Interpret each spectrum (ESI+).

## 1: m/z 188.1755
72.081 (100) C4H10N+
100.076 (81) C5H10NO+ loss of C4H12N2
86.096 (38) C5H12N+
84.081 (37) C5H10N+
58.065 (36) C3H8N+
76.076 (35)
71.086 (26)
57.070 (25)
146.081 (15)
171.149 (14) C9H19N2O+ loss of NH3
130.086 (10)
114.092 (8) C6H12NO+ loss of C3H10N2
53.040 (7)
168.886 (7)
129.973 (7)
112.113 (7) C7H14N+ loss of C2H8N2O
What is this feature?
C9H21N3O, [M+H]+: N1-Acetylspermidine or an isomer (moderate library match). CC(=O)NCCCNCCCCN. It comes off at 25.2 min. Energy setting: 40.

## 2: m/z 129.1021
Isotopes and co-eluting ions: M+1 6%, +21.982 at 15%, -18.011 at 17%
86.096 (100) C5H12N+ loss of HNCO
72.081 (19) C4H10N+ loss of C2H3NO
86.060 (18) C4H8NO+ loss of C2H5N
114.091 (18)
69.070 (5) C5H9+ loss of CH4N2O
72.044 (4) C3H6NO+ loss of C3H7N
60.056 (3)
90.055 (2)
114.102 (2)
85.084 (2)
What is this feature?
Ion formula C6H13N2O+; adduct and structure open. It comes off at 25.2 min. Energy setting: 40.

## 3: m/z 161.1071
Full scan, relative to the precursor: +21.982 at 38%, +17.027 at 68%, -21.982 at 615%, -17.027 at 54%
144.081 (100) C10H10N+ loss of NH3
161.107 (62) C10H13N2+ precursor
98.096 (28)
120.081 (23) C8H10N+ loss of C2H3N
72.081 (17) C4H10N+ loss of C6H3N
60.981 (15)
53.047 (14)
Which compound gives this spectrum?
C10H13N2+; most likely C10H12N2 as [M+H]+. No structure assigned. It comes off at 25.2 min. Energy setting: 40.
Structure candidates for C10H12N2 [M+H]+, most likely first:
0.17 Tryptamine, NCCc1c[nH]c2ccccc12
0.83 something else

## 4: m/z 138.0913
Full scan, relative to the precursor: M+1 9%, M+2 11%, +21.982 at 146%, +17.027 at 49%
138.091 (100) C8H12NO+ precursor
121.065 (61) C8H9O+ loss of NH3
121.075 (35)
121.040 (8)
93.070 (7) C7H9+ loss of CH3NO
97.076 (6)
50.934 (5)
What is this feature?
Ion formula C8H12NO+; adduct and structure open. It comes off at 25.1 min. Energy setting: 40.

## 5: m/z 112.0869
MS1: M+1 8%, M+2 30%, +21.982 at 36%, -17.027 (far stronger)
112.087 (100) C5H10N3+ precursor
95.060 (68) C5H7N2+ loss of NH3
70.065 (21) C4H8N+ loss of CH2N2
96.044 (13)
72.081 (5) C4H10N+ loss of CN2
68.049 (4) C4H6N+ loss of CH4N2
Identity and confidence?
C5H10N3+; most likely C5H9N3 as [M+H]+. No structure assigned. It comes off at 25.2 min. Energy setting: 40.
Structure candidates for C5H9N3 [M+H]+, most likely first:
0.18 2,5-dihydropyrrole-1-carboximidamide, N=C(N)N1CC=CC1
0.82 something else

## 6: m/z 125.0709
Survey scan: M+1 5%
125.071 (100) C6H9N2O+ precursor
107.060 (74) C6H7N2+ loss of H2O
84.081 (32)
84.044 (15) C4H6NO+ loss of C2H3N
83.060 (12) C4H7N2+ loss of C2H2O
108.045 (7) C6H6NO+ loss of NH3
97.076 (3) C5H9N2+ loss of CO
56.050 (3)
80.049 (3)
109.031 (2)
64.038 (2)
79.989 (2)
What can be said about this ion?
Ion formula C6H9N2O+; adduct and structure open. It comes off at 25.2 min. Energy setting: 40.

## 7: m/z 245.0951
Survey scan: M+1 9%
181.097 (100) C9H13N2O2+ loss of CH4OS
125.071 (10) C6H9N2O+
86.096 (8) C5H12N+
120.081 (6) C8H10N+
70.065 (6) C4H8N+
67.038 (5)
51.895 (4)
89.878 (4)
Identity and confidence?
C10H17N2O3S+; most likely C10H16N2O3S as [M+H]+. No structure assigned. It comes off at 25.2 min. Energy setting: 40.
Structure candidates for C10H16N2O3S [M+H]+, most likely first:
0.30 Cyclo(L-Pro-OMet), C[S+]([O-])CCC1NC(=O)C2CCCN2C1=O
0.70 something else

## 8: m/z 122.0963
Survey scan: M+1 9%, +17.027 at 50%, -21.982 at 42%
105.070 (100) C8H9+ loss of NH3
104.071 (27)
105.037 (20)
122.096 (19) C8H12N+ precursor
56.050 (14) C3H6N+ loss of C5H6
81.045 (6)
57.034 (3)
79.054 (3)
62.990 (3)
87.044 (2)
Annotation?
C8H12N+; most likely C8H11N as [M+H]+. No structure assigned. It comes off at 25.3 min. Energy setting: 40.
Structure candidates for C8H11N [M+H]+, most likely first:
0.35 Phenethylamine, NCCc1ccccc1
0.65 something else

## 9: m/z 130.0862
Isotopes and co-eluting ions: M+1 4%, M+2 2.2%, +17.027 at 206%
84.081 (100) C5H10N+ loss of CH2O2
130.086 (35) C6H12NO2+ precursor
70.065 (29) C4H8N+ loss of C2H4O2
85.084 (20)
114.091 (8)
86.060 (8) C4H8NO+ loss of C2H4O
89.079 (5)
72.081 (5) C4H10N+ loss of C2H2O2
98.916 (5)
76.888 (4)
57.070 (4)
98.060 (4)
53.919 (4)
Identity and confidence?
C6H12NO2+; most likely C6H11NO2 as [M+H]+. No structure assigned. It comes off at 25.2 min. Energy setting: 40.

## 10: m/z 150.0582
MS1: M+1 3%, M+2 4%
56.050 (100) C3H6N+ loss of C2H6O2S
104.053 (79) C4H10NS+ loss of CH2O2
133.032 (55) C5H9O2S+ loss of NH3
132.102 (44)
61.011 (32) C2H5S+ loss of C3H7NO2
102.055 (31) C4H8NO2+ loss of CH4S
125.035 (18)
114.949 (15)
What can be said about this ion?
Putatively Methionine (C5H11NO2S, [M+H]+): CSCCC(N)C(=O)O A positional isomer or stereoisomer could give the same spectrum. It comes off at 25.2 min. Energy setting: 40.

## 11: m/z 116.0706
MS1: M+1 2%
70.065 (100) C4H8N+ loss of CH2O2
116.071 (32) C5H10NO2+ precursor
58.065 (7) C3H8N+ loss of C2H2O2
74.096 (7)
98.096 (5)
71.069 (4)
75.063 (4)
What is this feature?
Ion formula C5H10NO2+; adduct and structure open. May be an in-source fragment. It comes off at 25.2 min. Energy setting: 40.

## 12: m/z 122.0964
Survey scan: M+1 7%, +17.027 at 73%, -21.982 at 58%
105.070 (100) C8H9+ loss of NH3
122.096 (29) C8H12N+ precursor
104.071 (17)
105.037 (10)
56.050 (8) C3H6N+ loss of C5H6
81.045 (4)
57.034 (3)
Annotation?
Ion formula C8H12N+; adduct and structure open. It comes off at 25.1 min. Energy setting: 40.

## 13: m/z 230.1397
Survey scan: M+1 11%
230.140 (100) C12H16N5+ precursor
124.087 (22) C6H10N3+
82.065 (8) C5H8N+
149.082 (5) C7H9N4+ loss of C5H7N
107.060 (5) C6H7N2+
148.087 (5) C8H10N3+ loss of C4H6N2
189.114 (3) C10H13N4+ loss of C2H3N
66.034 (1) C4H4N+
100.076 (1)
172.087 (1)
120.081 (1)
72.081 (1)
76.076 (1)
86.096 (1)
Which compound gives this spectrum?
Ion formula C12H16N5+; adduct and structure open. It comes off at 25.1 min. Energy setting: 40.

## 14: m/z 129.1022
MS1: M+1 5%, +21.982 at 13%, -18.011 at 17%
84.081 (100) C5H10N+ loss of CH3NO
88.076 (88) C4H10NO+ loss of C2H3N
88.112 (37)
129.103 (28) C6H13N2O+ precursor
71.086 (19) C5H11+ loss of CH2N2O
70.065 (8) C4H8N+ loss of C2H5NO
58.065 (3)
56.050 (3)
Annotation?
Ion formula C6H13N2O+; adduct and structure open. It comes off at 25.1 min. Energy setting: 40.

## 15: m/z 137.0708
137.071 (100) C7H9N2O+ precursor
96.044 (28) C5H6NO+ loss of C2H3N
95.060 (28) C5H7N2+ loss of C2H2O
54.022 (20)
Best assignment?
Ion formula C7H9N2O+; adduct and structure open. It comes off at 25.2 min. Energy setting: 40.

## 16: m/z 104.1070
58.065 (100) C3H8N+ loss of C2H6O
104.107 (36) C5H14NO+ precursor
87.044 (16)
87.100 (14)
86.096 (7) C5H12N+ loss of H2O
What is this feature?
Ion formula C5H14NO+; adduct and structure open. It comes off at 25.1 min. Energy setting: 40.

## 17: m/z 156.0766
138.066 (100) C6H8N3O+ loss of H2O
58.065 (79) C3H8N+ loss of C3H2N2O2
156.077 (51) C6H10N3O2+ precursor
81.045 (24) C4H5N2+ loss of C2H5NO2
85.076 (20) C4H9N2+ loss of C2HNO2
70.065 (19) C4H8N+ loss of C2H2N2O2
110.071 (17) C5H8N3+ loss of CH2O2
72.081 (16) C4H10N+ loss of C2N2O2
115.087 (16)
95.073 (9)
Annotation?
C6H10N3O2+; most likely C6H9N3O2 as [M+H]+. No structure assigned. It comes off at 25.3 min. Energy setting: 40.
Structure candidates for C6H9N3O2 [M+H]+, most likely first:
0.06 Bacimethrin, COc1ncc(CO)c(N)n1
0.04 5-(hydroxymethyl)-6-(methylamino)-1H-pyrimidin-2-one, CNc1[nH]c(=O)ncc1CO
0.03 4-amino-5-(hydroxymethyl)-1-methylpyrimidin-2-one, Cn1cc(CO)c(N)nc1=O
0.87 something else

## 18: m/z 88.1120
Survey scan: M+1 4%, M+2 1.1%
72.081 (100) C4H10N+ loss of CH4
72.044 (2)
Identity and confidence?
Ion formula C5H14N+; adduct and structure open. It comes off at 25.1 min. Energy setting: 40.
Structure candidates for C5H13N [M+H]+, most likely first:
0.10 N,N-Dimethylisopropylamine, CC(C)N(C)C
0.05 N,N-dimethylpropan-1-amine, CCCN(C)C
0.85 something else

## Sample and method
Species: Mus musculus
Mass spectrometer: Thermo Q Exactive Orbitrap
Study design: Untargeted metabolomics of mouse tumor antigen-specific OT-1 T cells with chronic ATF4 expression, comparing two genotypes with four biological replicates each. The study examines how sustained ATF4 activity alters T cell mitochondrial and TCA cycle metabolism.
Material: T cells
Extract: 80% methanol
This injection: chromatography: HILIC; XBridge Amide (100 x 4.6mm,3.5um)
